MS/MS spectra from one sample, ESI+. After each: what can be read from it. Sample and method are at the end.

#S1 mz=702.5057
VS above 50% of base peak at m/z 702.5063 [precursor] / 184.0725 [C5H15NO4P+].
M 4-15% at m/z 125.0000 [C2H6O4P+].
W below 4% at m/z 694.3369 / 256.2341 / 250.2556 / 186.0776 / 185.0764.
Interpretation: [M+H]+ of PC 30:2, C38H72NO8P (rule-based lipid annotation). Elutes at 9.9 min.

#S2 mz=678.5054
VS above 50% of base peak at m/z 184.0730 [C5H15NO4P+].
S 15-50% at m/z 678.5078 [precursor].
M 4-15% at m/z 185.0756.
W below 4% at m/z 676.4976 / 184.0329 / 124.9994.
Interpretation: Lipid: PC 28:0 (C36H72NO8P, [M+H]+). Elutes at 10.0 min.

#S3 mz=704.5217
VS above 50% of base peak at m/z 184.0731 [C5H15NO4P+].
S 15-50% at m/z 704.5239 [precursor].
M 4-15% at m/z 702.4995 / 701.4915 / 185.0774.
W below 4% at m/z 642.4128 / 579.9731 / 518.4304 / 495.4329 / 468.2989 / 442.2409 / 440.2341 / 186.0794 / 184.7842 / 175.0856 / 153.0559 / 124.9993 / 121.1000.
Interpretation: [M+H]+ of PC 30:1, C38H74NO8P (rule-based lipid annotation). Elutes at 10.2 min.

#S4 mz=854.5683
VS above 50% of base peak at m/z 184.0736 [C5H15NO4P+].
S 15-50% at m/z 854.5690 [precursor].
M 4-15% at m/z 809.0068 / 185.0762.
W below 4% at m/z 852.5544 / 852.5217 / 851.5244 / 851.0531 / 842.3974 / 830.2496 / 810.0107 / 808.4641 / 805.5384 / 726.4991 / 679.4893 / 642.4243 / 568.3346 / 463.2121 / 431.9377 / 313.2428 / 242.2829 / 184.8187 / 184.1153 / 165.0105 / 146.9782 / 124.9996 / 86.0962 / 78.0755.
Interpretation: PC 42:10, C50H80NO8P, [M+H]+; phosphatidylcholine by its class-specific fragments. Elutes at 10.3 min.

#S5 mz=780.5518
VS above 50% of base peak at m/z 780.5529 [precursor] / 184.0727 [C5H15NO4P+].
M 4-15% at m/z 693.9925 / 185.0777.
W below 4% at m/z 778.5420 / 777.6440 / 777.5110 / 777.4037 / 776.5361 / 736.0361 / 718.4613 / 693.9416 / 541.8987 / 243.9344 / 157.8732 / 124.9982.
Interpretation: [M+H]+ of PC 36:5, C44H78NO8P (rule-based lipid annotation). Elutes at 10.5 min.

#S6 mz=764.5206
VS above 50% of base peak at m/z 623.5086 / 184.0728 [C5H15NO4P+].
S 15-50% at m/z 764.5255 [precursor] / 762.6020 / 624.5012 / 578.5214.
M 4-15% at m/z 763.0099 / 762.5387 / 761.5805 / 760.6180 / 752.5134 / 679.3428 / 621.4819 [C34H70O7P+ (C9H5NO lost)] / 580.5387 / 579.5341 [C37H71O4+ (C6H4NO4P lost)] / 577.4965 / 575.4992 [C37H67O4+ (C6H8NO4P lost)] / 356.2986 / 311.2607 / 305.1066 / 265.2674 / 190.0170 / 185.0740 / 176.1419 / 175.1388 / 136.1167 / 124.9982.
W below 4% at m/z 332.8950.
Interpretation: Composition C43H75NO8P+; not identified further. Likely class: Glycerophospholipids. Confidence 0.97. Elutes at 10.8 min.

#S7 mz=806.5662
VS above 50% of base peak at m/z 184.0725 [C5H15NO4P+].
S 15-50% at m/z 806.5674 [precursor].
M 4-15% at m/z 621.4896 / 373.2145.
W below 4% at m/z 804.9766 / 804.6462 / 804.5464 / 804.4721 / 804.3807 / 803.5503 / 802.7486 / 802.5656 / 802.4858 / 765.4294 / 752.5305 / 623.4863 / 619.4529 / 552.2444 / 487.2256 / 481.2443 / 301.2077 / 185.9891 / 185.0736 / 167.9786 / 124.9976 / 124.9363 / 98.9014 / 87.0456.
Interpretation: PC 38:6, C46H80NO8P, [M+H]+; phosphatidylcholine by its class-specific fragments. Elutes at 11.0 min.

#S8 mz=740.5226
VS above 50% of base peak at m/z 740.5226 [precursor] / 599.5042 [C39H67O4+ (C2H8NO4P lost)].
S 15-50% at m/z 600.5050 / 313.2744 [C22H35N+•].
M 4-15% at m/z 601.5117.
W below 4% at m/z 367.2838 / 361.2702 / 330.2796 / 314.2751 / 282.2784 / 269.2278 / 239.2361 / 203.1789 / 185.1339 / 184.0749 / 175.1476 / 133.0996 / 131.0853 / 123.1151 / 119.0862 / 95.0864 / 91.0548 / 81.0697.
Interpretation: Level 3: PE 36:4 | C41H74NO8P | [M+H]+. Elutes at 11.3 min.

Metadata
Sample origin: Mus musculus
Mass spectrometer: maXis
Health: autism spectrum disorder model
Study: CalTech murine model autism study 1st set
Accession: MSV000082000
